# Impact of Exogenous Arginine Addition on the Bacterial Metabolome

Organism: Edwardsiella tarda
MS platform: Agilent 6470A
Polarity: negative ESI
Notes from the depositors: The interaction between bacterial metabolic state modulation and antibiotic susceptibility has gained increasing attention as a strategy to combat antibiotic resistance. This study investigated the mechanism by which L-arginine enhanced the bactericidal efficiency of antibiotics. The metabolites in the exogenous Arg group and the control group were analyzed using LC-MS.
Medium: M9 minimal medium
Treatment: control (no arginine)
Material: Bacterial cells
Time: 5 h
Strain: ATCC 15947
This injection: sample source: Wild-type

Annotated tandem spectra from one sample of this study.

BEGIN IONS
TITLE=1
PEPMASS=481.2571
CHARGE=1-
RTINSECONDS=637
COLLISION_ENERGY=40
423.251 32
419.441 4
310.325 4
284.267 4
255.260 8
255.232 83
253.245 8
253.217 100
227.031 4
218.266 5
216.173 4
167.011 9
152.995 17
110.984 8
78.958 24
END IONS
Composition C22H42O9P-; not identified further. Class: Glycerophospholipids. (p = 0.99).
Peak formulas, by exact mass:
  78.958 = O3P-
  110.984 = CH4O4P-
  152.995 = C3H6O5P-
  167.011 = C4H8O5P-
  227.031 = C6H12O7P-
  253.217 = C16H29O2-
  255.232 = C16H31O2-
  423.251 = C20H40O7P- (loss of C2H2O2)

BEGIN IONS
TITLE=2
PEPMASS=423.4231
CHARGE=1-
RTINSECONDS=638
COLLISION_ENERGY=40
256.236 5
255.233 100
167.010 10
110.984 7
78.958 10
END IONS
C28H55O2-; most likely C28H56O2 as [M-H]-. No structure assigned. (p = 1.00).
Peak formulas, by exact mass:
  255.233 = C16H31O2- (loss of C12H24)

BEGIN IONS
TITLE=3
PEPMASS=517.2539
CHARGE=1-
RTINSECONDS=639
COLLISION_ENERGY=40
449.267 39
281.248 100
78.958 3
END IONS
C23H43NaO9P-; most likely C22H43O7P as [M-H+HCOONa]-. No structure assigned. Class: Glycerophospholipids. This ion alone may not settle the call. (p = 0.93).
Peak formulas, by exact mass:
  281.248 = C18H33O2-
  449.267 = C22H42O7P- (loss of CHNaO2)

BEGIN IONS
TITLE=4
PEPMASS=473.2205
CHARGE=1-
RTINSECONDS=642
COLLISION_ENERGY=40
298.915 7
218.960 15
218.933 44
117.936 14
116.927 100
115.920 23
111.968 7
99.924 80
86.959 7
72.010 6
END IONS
Unassigned.

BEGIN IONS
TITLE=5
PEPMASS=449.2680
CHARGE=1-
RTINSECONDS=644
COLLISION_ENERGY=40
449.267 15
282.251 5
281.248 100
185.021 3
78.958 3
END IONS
C22H42O7P-; most likely C22H43O7P as [M-H]-. No structure assigned. Class: Glycerophospholipids. (p = 0.99).
Peak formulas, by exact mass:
  281.248 = C18H33O2- (loss of C4H9O5P)
  449.267 = precursor
Candidates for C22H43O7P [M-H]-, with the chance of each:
  CCCCCCCCC=CCCCCCCCC(=O)OCC(O)COP(=O)(O)OC, p=47%
  CCCCCCCCC=CCCCCCCCC(=O)OC(CO)COP(=O)(O)OC, p=17%
  (2-methoxy-3-phosphonooxypropyl) (Z)-octadec-9-enoate, CCCCCCCCC=CCCCCCCCC(=O)OCC(COP(=O)(O)O)OC, p=4%
  none of these, p=32%

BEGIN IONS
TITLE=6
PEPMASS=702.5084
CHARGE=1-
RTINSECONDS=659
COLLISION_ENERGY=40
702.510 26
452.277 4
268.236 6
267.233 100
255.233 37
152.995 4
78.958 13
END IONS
phosphatidylethanolamine; PE 16:0_17:1; C38H74NO8P; [M-H]-. Double-bond positions are not determined.
Peak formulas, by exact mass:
  78.958 = O3P-
  152.995 = C3H6O5P-
  255.233 = C16H31O2-
  267.233 = C17H31O2-
  452.277 = C21H43NO7P-
  702.510 = precursor

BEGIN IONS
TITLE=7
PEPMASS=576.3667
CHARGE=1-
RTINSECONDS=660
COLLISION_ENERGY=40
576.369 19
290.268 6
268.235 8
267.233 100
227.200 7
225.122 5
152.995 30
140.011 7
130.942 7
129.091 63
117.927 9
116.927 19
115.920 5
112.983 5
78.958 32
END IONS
[M-H]- of PE 7:0_17:1, C29H56NO8P (rule-based lipid annotation). Chain lengths come from the fragments; sn-positions and double-bond positions are open.
Peak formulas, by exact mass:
  78.958 = O3P-
  129.091 = C7H13O2-
  140.011 = C2H7NO4P-
  152.995 = C3H6O5P-
  227.200 = C14H27O2-
  267.233 = C17H31O2-
  290.268 = C16H36NO3-
  576.369 = precursor

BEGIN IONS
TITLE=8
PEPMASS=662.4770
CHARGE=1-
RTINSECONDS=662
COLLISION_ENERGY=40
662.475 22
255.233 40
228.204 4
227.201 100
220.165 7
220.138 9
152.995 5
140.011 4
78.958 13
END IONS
Fragments are those of a phosphatidylethanolamine. Mass fits PE 14:0_16:0, C35H70NO8P, as [M-H]-.
Peak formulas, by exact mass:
  78.958 = O3P-
  152.995 = C3H6O5P-
  227.201 = C14H27O2-
  255.233 = C16H31O2-
  662.475 = precursor
